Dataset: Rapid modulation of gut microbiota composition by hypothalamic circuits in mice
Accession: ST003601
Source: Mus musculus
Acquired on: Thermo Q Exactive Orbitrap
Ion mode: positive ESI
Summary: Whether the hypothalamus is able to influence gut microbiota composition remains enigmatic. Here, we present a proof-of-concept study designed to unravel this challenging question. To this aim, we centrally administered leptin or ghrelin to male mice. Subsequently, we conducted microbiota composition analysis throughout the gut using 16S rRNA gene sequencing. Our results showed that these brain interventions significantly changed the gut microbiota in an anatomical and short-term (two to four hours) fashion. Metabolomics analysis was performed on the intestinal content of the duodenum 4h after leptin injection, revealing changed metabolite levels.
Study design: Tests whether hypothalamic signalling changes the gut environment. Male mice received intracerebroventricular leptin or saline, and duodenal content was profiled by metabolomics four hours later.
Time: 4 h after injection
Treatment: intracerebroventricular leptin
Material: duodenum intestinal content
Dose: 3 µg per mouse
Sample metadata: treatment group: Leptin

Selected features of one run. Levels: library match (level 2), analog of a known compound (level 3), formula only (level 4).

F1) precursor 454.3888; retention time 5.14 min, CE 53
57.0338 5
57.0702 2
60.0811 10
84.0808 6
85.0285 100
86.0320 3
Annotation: Ion formula C27H52NO4+; adduct and structure open. Likely class: Fatty Acyls.
Assigned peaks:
57.0338 = C3H5O+
60.0811 = C3H10N+
84.0808 = C5H10N+
85.0285 = C4H5O2+

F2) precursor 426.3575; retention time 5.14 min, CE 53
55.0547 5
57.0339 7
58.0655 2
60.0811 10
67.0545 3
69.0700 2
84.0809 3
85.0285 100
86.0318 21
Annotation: Ion formula C25H48NO4+; adduct and structure open. Likely class: Fatty Acyls.
Assigned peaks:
55.0547 = C4H7+
57.0339 = C3H5O+
60.0811 = C3H10N+
85.0285 = C4H5O2+

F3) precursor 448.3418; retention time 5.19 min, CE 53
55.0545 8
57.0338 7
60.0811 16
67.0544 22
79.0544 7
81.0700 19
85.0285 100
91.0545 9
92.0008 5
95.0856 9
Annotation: Ion formula C27H46NO4+; adduct and structure open. Likely class: Fatty Acyls.
Assigned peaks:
55.0545 = C4H7+
57.0338 = C3H5O+
60.0811 = C3H10N+
67.0544 = C5H7+
79.0544 = C6H7+
81.0700 = C6H9+
85.0285 = C4H5O2+
91.0545 = C7H7+
95.0856 = C7H11+

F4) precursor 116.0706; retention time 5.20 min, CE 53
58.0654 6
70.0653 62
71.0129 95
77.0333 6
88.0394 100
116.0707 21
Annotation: Likely formula C5H9NO2 ([M+H]+, ion C5H10NO2+).
Assigned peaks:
58.0654 = C3H8N+ (loss of C2H2O2)
70.0653 = C4H8N+ (loss of CH2O2)
71.0129 = C3H3O2+ (loss of C2H7N)
88.0394 = C3H6NO2+ (loss of C2H4)
116.0707 = C5H10NO2+ (precursor)

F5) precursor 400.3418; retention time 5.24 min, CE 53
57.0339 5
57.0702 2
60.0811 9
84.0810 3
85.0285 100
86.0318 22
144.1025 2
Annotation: Ion formula C23H46NO4+; adduct and structure open.
Assigned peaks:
57.0339 = C3H5O+
60.0811 = C3H10N+
85.0285 = C4H5O2+

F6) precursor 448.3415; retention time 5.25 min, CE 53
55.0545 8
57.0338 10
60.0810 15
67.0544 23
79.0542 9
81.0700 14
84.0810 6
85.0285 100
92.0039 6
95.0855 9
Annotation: Ion formula C27H46NO4+; adduct and structure open.
Assigned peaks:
55.0545 = C4H7+
57.0338 = C3H5O+
60.0810 = C3H10N+
67.0544 = C5H7+
79.0542 = C6H7+
81.0700 = C6H9+
84.0810 = C5H10N+
85.0285 = C4H5O2+
95.0855 = C7H11+

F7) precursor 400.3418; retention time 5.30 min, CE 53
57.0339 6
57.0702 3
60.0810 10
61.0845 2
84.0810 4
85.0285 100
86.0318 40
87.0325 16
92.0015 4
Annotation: Ion formula C23H46NO4+; adduct and structure open.
Assigned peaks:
57.0339 = C3H5O+
60.0810 = C3H10N+
85.0285 = C4H5O2+

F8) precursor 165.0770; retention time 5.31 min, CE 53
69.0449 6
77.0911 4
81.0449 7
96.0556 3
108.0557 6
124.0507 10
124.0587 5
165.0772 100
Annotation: Ion formula C7H9N4O+; adduct and structure open.
Assigned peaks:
69.0449 = C3H5N2+ (loss of C4H4N2O)
81.0449 = C4H5N2+ (loss of C3H4N2O)
96.0556 = C4H6N3+ (loss of C3H3NO)
108.0557 = C5H6N3+ (loss of C2H3NO)
124.0507 = C5H6N3O+ (loss of C2H3N)
165.0772 = C7H9N4O+ (precursor)

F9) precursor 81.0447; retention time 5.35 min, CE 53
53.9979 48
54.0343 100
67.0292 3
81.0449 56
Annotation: Likely formula C4H4N2 ([M+H]+, ion C4H5N2+).
Possible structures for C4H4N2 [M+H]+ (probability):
30% Pyrimidine, c1cncnc1
17% Pyrazine, c1cnccn1
9% Succinonitrile, N#CCCC#N
8% Pyridazine, c1ccnnc1
6% cyclobut-3-ene-1,2-diimine, N=c1ccc1=N
30% not listed
Assigned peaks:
54.0343 = C3H4N+ (loss of HCN)
81.0449 = C4H5N2+ (precursor)

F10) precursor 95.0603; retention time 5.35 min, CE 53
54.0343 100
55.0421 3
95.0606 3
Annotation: Ion formula C5H7N2+; adduct and structure open. May be an in-source fragment.
Assigned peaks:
54.0343 = C3H4N+ (loss of C2H3N)
95.0606 = C5H7N2+ (precursor)

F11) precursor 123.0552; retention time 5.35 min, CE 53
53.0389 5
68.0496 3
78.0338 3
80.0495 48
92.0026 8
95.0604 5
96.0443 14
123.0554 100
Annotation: Level 2: Nicotinamide | C6H6N2O | [M+H]+ | NC(=O)c1cccnc1.
Assigned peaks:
53.0389 = C4H5+ (loss of C2H2N2O)
68.0496 = C4H6N+ (loss of C2HNO)
78.0338 = C5H4N+ (loss of CH3NO)
80.0495 = C5H6N+ (loss of HNCO)
96.0443 = C5H6NO+ (loss of HCN)
123.0554 = C6H7N2O+ (precursor)

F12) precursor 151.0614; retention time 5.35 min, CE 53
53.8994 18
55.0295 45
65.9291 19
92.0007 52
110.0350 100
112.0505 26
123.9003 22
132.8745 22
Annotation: Ion formula C6H7N4O+; adduct and structure open.
Assigned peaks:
55.0295 = C2H3N2+ (loss of C4H4N2O)
92.0007 = C4N2O+•
110.0350 = C4H4N3O+ (loss of C2H3N)
112.0505 = C4H6N3O+ (loss of C2HN)

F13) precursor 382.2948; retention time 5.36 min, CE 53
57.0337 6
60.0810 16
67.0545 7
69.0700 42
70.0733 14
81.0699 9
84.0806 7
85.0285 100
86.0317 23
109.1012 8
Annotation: Ion formula C22H40NO4+; adduct and structure open.
Assigned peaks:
57.0337 = C3H5O+
60.0810 = C3H10N+
67.0545 = C5H7+
69.0700 = C5H9+
81.0699 = C6H9+
84.0806 = C5H10N+
85.0285 = C4H5O2+
109.1012 = C8H13+

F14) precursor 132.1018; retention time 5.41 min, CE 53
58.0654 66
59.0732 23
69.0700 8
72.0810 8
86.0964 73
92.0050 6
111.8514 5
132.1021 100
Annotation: Likely formula C6H13NO2 ([M+H]+, ion C6H14NO2+).
Possible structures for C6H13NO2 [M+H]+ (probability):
19% Alanine betaine, CC(C(=O)[O-])[N+](C)(C)C
6% Leucine, CC(C)CC(N)C(=O)O
6% Isoleucine, CCC(C)C(N)C(=O)O
69% not listed
Assigned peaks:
58.0654 = C3H8N+ (loss of C3H6O2)
69.0700 = C5H9+ (loss of CH5NO2)
72.0810 = C4H10N+ (loss of C2H4O2)
86.0964 = C5H12N+ (loss of CH2O2)
132.1021 = C6H14NO2+ (precursor)

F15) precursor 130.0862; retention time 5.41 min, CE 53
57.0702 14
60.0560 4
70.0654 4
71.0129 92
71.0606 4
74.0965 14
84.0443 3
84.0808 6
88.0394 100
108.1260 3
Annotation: Likely formula C6H11NO2 ([M+H]+, ion C6H12NO2+).
Possible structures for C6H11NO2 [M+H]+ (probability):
9% CC(C)NC(=O)C=CO (in silico)
3% 3-propoxyprop-2-enamide, CCCOC=CC(N)=O
3% 3-hydroxy-N-propylprop-2-enamide, CCCNC(=O)C=CO
85% not listed
Assigned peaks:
57.0702 = C4H9+ (loss of C2H3NO2)
71.0129 = C3H3O2+ (loss of C3H9N)
74.0965 = C4H12N+ (loss of C2O2)
84.0808 = C5H10N+ (loss of CH2O2)
88.0394 = C3H6NO2+ (loss of C3H6)

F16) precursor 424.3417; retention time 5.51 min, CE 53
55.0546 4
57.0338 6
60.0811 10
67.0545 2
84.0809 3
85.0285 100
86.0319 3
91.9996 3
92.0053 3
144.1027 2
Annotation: Ion formula C25H46NO4+; adduct and structure open.
Assigned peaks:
55.0546 = C4H7+
57.0338 = C3H5O+
60.0811 = C3H10N+
85.0285 = C4H5O2+

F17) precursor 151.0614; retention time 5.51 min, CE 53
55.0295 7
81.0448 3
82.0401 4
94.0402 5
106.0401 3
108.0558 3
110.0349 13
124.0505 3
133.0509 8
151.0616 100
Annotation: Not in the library, but it fragments like Hypoxanthine (O=c1[nH]cnc2[nH]cnc12) offset by +14.0157 = +CH2. So [M+H]+ of C6H6N4O. Reads as one more CH2 (methylated form or homolog). The scaffold is a hypothesis.
Assigned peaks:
55.0295 = C2H3N2+ (loss of C4H4N2O)
81.0448 = C4H5N2+ (loss of C2H2N2O)
82.0401 = C3H4N3+ (loss of C3H3NO)
94.0402 = C4H4N3+ (loss of C2H3NO)
106.0401 = C5H4N3+ (loss of CH3NO)
108.0558 = C5H6N3+ (loss of HNCO)
110.0349 = C4H4N3O+ (loss of C2H3N)
124.0505 = C5H6N3O+ (loss of HCN)
133.0509 = C6H5N4+ (loss of H2O)
151.0616 = C6H7N4O+ (precursor)

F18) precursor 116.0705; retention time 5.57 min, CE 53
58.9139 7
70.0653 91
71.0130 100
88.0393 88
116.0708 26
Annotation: Likely formula C5H9NO2 ([M+H]+, ion C5H10NO2+).
Assigned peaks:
70.0653 = C4H8N+ (loss of CH2O2)
71.0130 = C3H3O2+ (loss of C2H7N)
88.0393 = C3H6NO2+ (loss of C2H4)
116.0708 = C5H10NO2+ (precursor)

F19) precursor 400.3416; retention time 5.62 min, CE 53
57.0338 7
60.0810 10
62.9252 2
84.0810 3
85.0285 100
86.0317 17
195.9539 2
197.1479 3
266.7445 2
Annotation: Ion formula C23H46NO4+; adduct and structure open.
Assigned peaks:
57.0338 = C3H5O+
60.0810 = C3H10N+
85.0285 = C4H5O2+

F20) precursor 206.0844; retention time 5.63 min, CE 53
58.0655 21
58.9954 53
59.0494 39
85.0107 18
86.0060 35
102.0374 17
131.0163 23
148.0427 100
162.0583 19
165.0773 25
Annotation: Likely formula C8H15NO3S ([M+H]+, ion C8H16NO3S+).
Possible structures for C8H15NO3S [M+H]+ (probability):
22% CC(=O)CC(C)NC(CS)C(=O)O
6% CC(O)C(C)C1NC(C(=O)O)CS1 (in silico)
72% not listed
Assigned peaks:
58.0655 = C3H8N+
58.9954 = C2H3S+
59.0494 = C3H7O+
85.0107 = C4H5S+
86.0060 = C3H4NS+
102.0374 = C4H8NS+
131.0163 = C5H7O2S+ (loss of C3H9NO)
148.0427 = C5H10NO2S+ (loss of C3H6O)
162.0583 = C6H12NO2S+ (loss of C2H4O)

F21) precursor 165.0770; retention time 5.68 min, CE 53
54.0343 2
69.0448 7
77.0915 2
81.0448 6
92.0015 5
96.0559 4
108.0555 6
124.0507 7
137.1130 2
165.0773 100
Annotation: Ion formula C7H9N4O+; adduct and structure open.
Assigned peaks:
54.0343 = C3H4N+
69.0448 = C3H5N2+ (loss of C4H4N2O)
81.0448 = C4H5N2+ (loss of C3H4N2O)
92.0015 = C4N2O+•
96.0559 = C4H6N3+ (loss of C3H3NO)
108.0555 = C5H6N3+ (loss of C2H3NO)
124.0507 = C5H6N3O+ (loss of C2H3N)
165.0773 = C7H9N4O+ (precursor)

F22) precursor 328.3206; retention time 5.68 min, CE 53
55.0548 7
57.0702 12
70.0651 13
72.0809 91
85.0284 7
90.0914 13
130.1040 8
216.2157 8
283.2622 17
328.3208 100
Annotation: Likely formula C20H41NO2 ([M+H]+, ion C20H42NO2+). Likely class: Fatty Acyls.
Possible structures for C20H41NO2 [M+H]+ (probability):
16% 2-(dimethylamino)ethyl hexadecanoate, CCCCCCCCCCCCCCCC(=O)OCCN(C)C
9% 1-(dimethylamino)ethyl hexadecanoate, CCCCCCCCCCCCCCCC(=O)OC(C)N(C)C
75% not listed
Assigned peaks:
55.0548 = C4H7+
57.0702 = C4H9+
70.0651 = C4H8N+
72.0809 = C4H10N+
85.0284 = C4H5O2+
90.0914 = C4H12NO+
328.3208 = C20H42NO2+ (precursor)

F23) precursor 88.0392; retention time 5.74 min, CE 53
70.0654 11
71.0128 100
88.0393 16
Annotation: Ion formula C3H6NO2+; adduct and structure open.
Assigned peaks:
71.0128 = C3H3O2+ (loss of NH3)
88.0393 = C3H6NO2+ (precursor)

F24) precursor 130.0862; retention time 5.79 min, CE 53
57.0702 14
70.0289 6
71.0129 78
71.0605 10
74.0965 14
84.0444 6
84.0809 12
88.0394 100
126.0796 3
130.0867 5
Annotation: Likely formula C6H11NO2 ([M+H]+, ion C6H12NO2+).
Possible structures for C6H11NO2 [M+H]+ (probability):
9% CC(C)NC(=O)C=CO (in silico)
3% 3-propoxyprop-2-enamide, CCCOC=CC(N)=O
3% 3-hydroxy-N-propylprop-2-enamide, CCCNC(=O)C=CO
85% not listed
Assigned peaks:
57.0702 = C4H9+ (loss of C2H3NO2)
70.0289 = C3H4NO+ (loss of C3H8O)
71.0129 = C3H3O2+ (loss of C3H9N)
74.0965 = C4H12N+ (loss of C2O2)
84.0444 = C4H6NO+ (loss of C2H6O)
84.0809 = C5H10N+ (loss of CH2O2)
88.0394 = C3H6NO2+ (loss of C3H6)
130.0867 = C6H12NO2+ (precursor)

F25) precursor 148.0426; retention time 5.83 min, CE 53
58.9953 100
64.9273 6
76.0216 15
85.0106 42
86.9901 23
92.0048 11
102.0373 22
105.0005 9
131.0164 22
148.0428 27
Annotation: Ion formula C5H10NO2S+; adduct and structure open. May be an in-source fragment.
Assigned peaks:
58.9953 = C2H3S+ (loss of C3H7NO2)
76.0216 = C2H6NS+ (loss of C3H4O2)
85.0106 = C4H5S+ (loss of CH5NO2)
86.9901 = C3H3OS+ (loss of C2H7NO)
102.0373 = C4H8NS+ (loss of CH2O2)
105.0005 = C3H5O2S+ (loss of C2H5N)
131.0164 = C5H7O2S+ (loss of NH3)
148.0428 = C5H10NO2S+ (precursor)

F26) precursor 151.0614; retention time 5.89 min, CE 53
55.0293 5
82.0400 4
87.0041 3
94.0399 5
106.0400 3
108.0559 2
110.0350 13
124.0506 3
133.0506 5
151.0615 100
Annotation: Level 3: related to the [M+H]+ ion of Hypoxanthine, O=c1[nH]cnc2[nH]cnc12, with +CH2 (+14.0157 Da). Formula C6H6N4O, [M+H]+. The scaffold is a hypothesis.
Assigned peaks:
55.0293 = C2H3N2+ (loss of C4H4N2O)
82.0400 = C3H4N3+ (loss of C3H3NO)
94.0399 = C4H4N3+ (loss of C2H3NO)
106.0400 = C5H4N3+ (loss of CH3NO)
108.0559 = C5H6N3+ (loss of HNCO)
110.0350 = C4H4N3O+ (loss of C2H3N)
124.0506 = C5H6N3O+ (loss of HCN)
133.0506 = C6H5N4+ (loss of H2O)
151.0615 = C6H7N4O+ (precursor)

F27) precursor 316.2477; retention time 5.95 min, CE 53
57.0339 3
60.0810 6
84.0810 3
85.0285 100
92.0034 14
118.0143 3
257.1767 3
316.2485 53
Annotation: Ion formula C17H34NO4+; adduct and structure open.
Assigned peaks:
60.0810 = C3H10N+
85.0285 = C4H5O2+
316.2485 = C17H34NO4+ (precursor)

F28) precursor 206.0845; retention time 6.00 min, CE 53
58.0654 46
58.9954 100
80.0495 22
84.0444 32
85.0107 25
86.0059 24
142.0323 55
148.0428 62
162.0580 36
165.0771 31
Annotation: Ion formula C8H16NO3S+; adduct and structure open.
Assigned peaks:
58.0654 = C3H8N+
58.9954 = C2H3S+
80.0495 = C5H6N+
84.0444 = C4H6NO+
85.0107 = C4H5S+
86.0059 = C3H4NS+
142.0323 = C6H8NOS+ (loss of C2H8O2)
148.0428 = C5H10NO2S+ (loss of C3H6O)
162.0580 = C6H12NO2S+ (loss of C2H4O)

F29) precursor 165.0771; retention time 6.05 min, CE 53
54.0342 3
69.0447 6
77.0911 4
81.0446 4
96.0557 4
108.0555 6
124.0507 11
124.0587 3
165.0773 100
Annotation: Ion formula C7H9N4O+; adduct and structure open.
Assigned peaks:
54.0342 = C3H4N+
69.0447 = C3H5N2+ (loss of C4H4N2O)
81.0446 = C4H5N2+ (loss of C3H4N2O)
96.0557 = C4H6N3+ (loss of C3H3NO)
108.0555 = C5H6N3+ (loss of C2H3NO)
124.0507 = C5H6N3O+ (loss of C2H3N)
165.0773 = C7H9N4O+ (precursor)

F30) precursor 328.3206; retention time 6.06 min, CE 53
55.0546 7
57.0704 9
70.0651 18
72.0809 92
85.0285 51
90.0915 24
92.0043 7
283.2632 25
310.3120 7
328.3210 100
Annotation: Likely formula C20H41NO2 ([M+H]+, ion C20H42NO2+). Likely class: Fatty Acyls.
Possible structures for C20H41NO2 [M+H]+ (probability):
16% 2-(dimethylamino)ethyl hexadecanoate, CCCCCCCCCCCCCCCC(=O)OCCN(C)C
9% 1-(dimethylamino)ethyl hexadecanoate, CCCCCCCCCCCCCCCC(=O)OC(C)N(C)C
75% not listed
Assigned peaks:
55.0546 = C4H7+
57.0704 = C4H9+
70.0651 = C4H8N+
72.0809 = C4H10N+
85.0285 = C4H5O2+
90.0915 = C4H12NO+
283.2632 = C18H35O2+ (loss of C2H7N)
328.3210 = C20H42NO2+ (precursor)

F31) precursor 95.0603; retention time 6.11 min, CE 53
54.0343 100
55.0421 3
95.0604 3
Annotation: Ion formula C5H7N2+; adduct and structure open.
Assigned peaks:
54.0343 = C3H4N+ (loss of C2H3N)
95.0604 = C5H7N2+ (precursor)

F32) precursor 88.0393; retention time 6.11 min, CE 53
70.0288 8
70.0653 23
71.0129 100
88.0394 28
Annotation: Ion formula C3H6NO2+; adduct and structure open.
Assigned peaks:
70.0288 = C3H4NO+ (loss of H2O)
71.0129 = C3H3O2+ (loss of NH3)
88.0394 = C3H6NO2+ (precursor)

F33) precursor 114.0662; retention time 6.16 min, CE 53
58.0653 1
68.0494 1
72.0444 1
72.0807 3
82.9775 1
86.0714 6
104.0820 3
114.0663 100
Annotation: Ion formula C4H8N3O+; adduct and structure open.
Possible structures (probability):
14% Creatinine, Cn1cc(O)nc1N as [M+H]+
12% Creatine, CN(CC(=O)O)C(=N)N as [M+H-H2O]+
74% not listed
Assigned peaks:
58.0653 = C3H8N+ (loss of CN2O)
72.0444 = C3H6NO+ (loss of CH2N2)
86.0714 = C3H8N3+ (loss of CO)
114.0663 = C4H8N3O+ (precursor)

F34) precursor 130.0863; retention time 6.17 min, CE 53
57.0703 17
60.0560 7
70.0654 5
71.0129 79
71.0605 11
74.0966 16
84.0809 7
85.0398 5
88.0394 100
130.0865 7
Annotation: Likely formula C6H11NO2 ([M+H]+, ion C6H12NO2+).
Possible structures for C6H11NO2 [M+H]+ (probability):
9% CC(C)NC(=O)C=CO (in silico)
3% 3-propoxyprop-2-enamide, CCCOC=CC(N)=O
3% 3-hydroxy-N-propylprop-2-enamide, CCCNC(=O)C=CO
85% not listed
Assigned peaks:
57.0703 = C4H9+ (loss of C2H3NO2)
70.0654 = C4H8N+ (loss of C2H4O2)
71.0129 = C3H3O2+ (loss of C3H9N)
74.0966 = C4H12N+ (loss of C2O2)
84.0809 = C5H10N+ (loss of CH2O2)
88.0394 = C3H6NO2+ (loss of C3H6)
130.0865 = C6H12NO2+ (precursor)

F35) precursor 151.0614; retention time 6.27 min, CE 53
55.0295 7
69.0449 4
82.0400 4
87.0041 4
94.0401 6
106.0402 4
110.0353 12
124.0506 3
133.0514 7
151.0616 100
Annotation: Ion formula C6H7N4O+; adduct and structure open.
Assigned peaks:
55.0295 = C2H3N2+ (loss of C4H4N2O)
69.0449 = C3H5N2+ (loss of C3H2N2O)
82.0400 = C3H4N3+ (loss of C3H3NO)
94.0401 = C4H4N3+ (loss of C2H3NO)
106.0402 = C5H4N3+ (loss of CH3NO)
110.0353 = C4H4N3O+ (loss of C2H3N)
124.0506 = C5H6N3O+ (loss of HCN)
133.0514 = C6H5N4+ (loss of H2O)
151.0616 = C6H7N4O+ (precursor)

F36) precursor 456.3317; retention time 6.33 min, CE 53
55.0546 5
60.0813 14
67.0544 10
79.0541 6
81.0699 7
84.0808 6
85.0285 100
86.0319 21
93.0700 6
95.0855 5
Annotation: Lipid: CAR 18:2;O2 (C25H45NO6, [M+H]+).
Assigned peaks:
55.0546 = C4H7+
60.0813 = C3H10N+
67.0544 = C5H7+
79.0541 = C6H7+
81.0699 = C6H9+
84.0808 = C5H10N+
85.0285 = C4H5O2+
93.0700 = C7H9+
95.0855 = C7H11+

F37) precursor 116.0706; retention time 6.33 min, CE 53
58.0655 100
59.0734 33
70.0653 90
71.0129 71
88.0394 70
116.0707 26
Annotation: Ion formula C5H10NO2+; adduct and structure open. May be an in-source fragment.
Assigned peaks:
58.0655 = C3H8N+ (loss of C2H2O2)
70.0653 = C4H8N+ (loss of CH2O2)
71.0129 = C3H3O2+ (loss of C2H7N)
88.0394 = C3H6NO2+ (loss of C2H4)
116.0707 = C5H10NO2+ (precursor)

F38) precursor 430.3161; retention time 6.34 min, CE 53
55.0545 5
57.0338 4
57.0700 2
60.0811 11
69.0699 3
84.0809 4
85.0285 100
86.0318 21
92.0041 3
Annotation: [M+H]+ of CAR 16:1;O2, C23H43NO6 (rule-based lipid annotation). The places of the oxygens and of any double bond are not determined.
Assigned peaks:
55.0545 = C4H7+
57.0338 = C3H5O+
60.0811 = C3H10N+
85.0285 = C4H5O2+
